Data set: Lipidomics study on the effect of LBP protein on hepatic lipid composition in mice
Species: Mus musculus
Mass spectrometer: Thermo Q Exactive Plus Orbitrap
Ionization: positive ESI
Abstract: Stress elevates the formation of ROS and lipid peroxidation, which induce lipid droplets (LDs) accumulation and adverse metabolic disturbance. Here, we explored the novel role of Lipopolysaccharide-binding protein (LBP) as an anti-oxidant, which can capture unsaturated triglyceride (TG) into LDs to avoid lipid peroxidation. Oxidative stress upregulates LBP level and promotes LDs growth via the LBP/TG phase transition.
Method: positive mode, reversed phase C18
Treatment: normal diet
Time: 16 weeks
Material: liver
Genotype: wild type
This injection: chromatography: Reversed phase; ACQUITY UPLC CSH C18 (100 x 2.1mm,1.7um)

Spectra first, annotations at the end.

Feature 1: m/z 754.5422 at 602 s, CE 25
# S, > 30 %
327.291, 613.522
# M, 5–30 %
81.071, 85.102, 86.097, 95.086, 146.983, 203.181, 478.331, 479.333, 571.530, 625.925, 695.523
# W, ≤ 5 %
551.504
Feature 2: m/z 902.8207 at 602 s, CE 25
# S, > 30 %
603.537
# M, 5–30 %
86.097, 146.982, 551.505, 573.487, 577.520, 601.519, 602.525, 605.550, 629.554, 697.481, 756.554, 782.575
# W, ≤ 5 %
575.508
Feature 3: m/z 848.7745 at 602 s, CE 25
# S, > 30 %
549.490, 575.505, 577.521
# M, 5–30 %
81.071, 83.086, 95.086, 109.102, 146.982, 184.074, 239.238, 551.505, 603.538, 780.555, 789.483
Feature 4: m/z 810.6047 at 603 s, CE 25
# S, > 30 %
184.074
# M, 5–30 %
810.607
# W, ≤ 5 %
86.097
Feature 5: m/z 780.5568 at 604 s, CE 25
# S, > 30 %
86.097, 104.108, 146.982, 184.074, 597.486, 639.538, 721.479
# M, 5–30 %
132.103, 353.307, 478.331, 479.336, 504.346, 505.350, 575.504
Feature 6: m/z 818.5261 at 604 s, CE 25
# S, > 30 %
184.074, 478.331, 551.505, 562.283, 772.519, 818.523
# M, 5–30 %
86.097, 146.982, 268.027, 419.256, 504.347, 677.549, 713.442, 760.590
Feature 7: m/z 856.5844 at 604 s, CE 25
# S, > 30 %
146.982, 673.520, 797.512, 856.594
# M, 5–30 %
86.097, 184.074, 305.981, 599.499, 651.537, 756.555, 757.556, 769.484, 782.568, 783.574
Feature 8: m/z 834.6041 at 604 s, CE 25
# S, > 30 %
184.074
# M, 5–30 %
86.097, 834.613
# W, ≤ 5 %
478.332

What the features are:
1 (754.5422): Likely formula C42H76NO8P ([M+H]+, ion C42H77NO8P+).
Annotated peaks: 613.522 C40H69O4+; 203.181 C15H23+; 95.086 C7H11+; 86.097 C5H12N+; 85.102 C6H13+; 81.071 C6H9+
2 (902.8207): Lipid: TG 54:3 (C57H104O6, [M+NH4]+).
Annotated peaks: 629.554 C41H73O4+; 575.508 C37H67O4+
3 (848.7745): triacylglycerol; TG 50:2; C53H98O6; [M+NH4]+. Sum composition; the individual chains are not resolved.
Annotated peaks: 603.538 C39H71O4+; 239.238 C16H31O+; 109.102 C8H13+; 95.086 C7H11+; 83.086 C6H11+; 81.071 C6H9+
4 (810.6047): Likely formula C46H84NO8P ([M+H]+, ion C46H85NO8P+). Class: Glycerophospholipids.
Annotated peaks: 810.607 C46H85NO8P+ precursor; 184.074 C5H15NO4P+; 86.097 C5H12N+
5 (780.5568): The ion is C42H80NNaO8P+.
Annotated peaks: 575.504 C35H68NaO4+; 504.346 C24H52NNaO6P+; 478.331 C22H50NNaO6P+; 353.307 C20H42NaO3+; 146.982 C2H5NaO4P+; 132.103 C6H14NO2+; 104.108 C5H14NO+; 86.097 C5H12N+
6 (818.5261): Not annotated.
7 (856.5844): Lipid PC 40:6 (C48H84NO8P, [M+Na]+); chains and positions are not fixed.
Annotated peaks: 856.594 C48H84NNaO8P+ precursor; 769.484 C43H71NaO8P+; 757.556 C44H79NaO6P+; 305.981 C10H6NNaO7P+; 146.982 C2H5NaO4P+; 86.097 C5H12N+
8 (834.6041): PC 40:6, C48H84NO8P, [M+H]+; phosphatidylcholine by its class-specific fragments.
Annotated peaks: 834.613 C48H85NO8P+ precursor; 478.332 C24H49NO6P+; 184.074 C5H15NO4P+; 86.097 C5H12N+
